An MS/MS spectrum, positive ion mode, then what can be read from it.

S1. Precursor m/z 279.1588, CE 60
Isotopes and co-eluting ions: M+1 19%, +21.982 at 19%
MAJOR | 149.0232 [C8H5O3+]
MODERATE | 55.9352, 121.0286 [C7H5O2+]
MINOR | 57.9357, 65.0393 [C5H5+], 72.9379, 90.9482, 121.0398, 180.8887, 215.9019
Call: Ion C16H23O4+, likely [M+H]+ of C16H22O4; structure open. Class: Benzene and substituted derivatives. Retention time: 2.2 min.

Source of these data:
Organism: Rattus norvegicus
Acquired on: Thermo Q Exactive Orbitrap
Health: CCl4-induced liver fibrosis
Dose: 100 mg/kg body weight
Time: 2 weeks
Material: feces
Sample: sample source: Sily
Study: Bashaga Mongolian medicine anti-liver based on ' intestinal flora-tryptophan metabolism-liver axis ' Study on the mechanism of fiber action
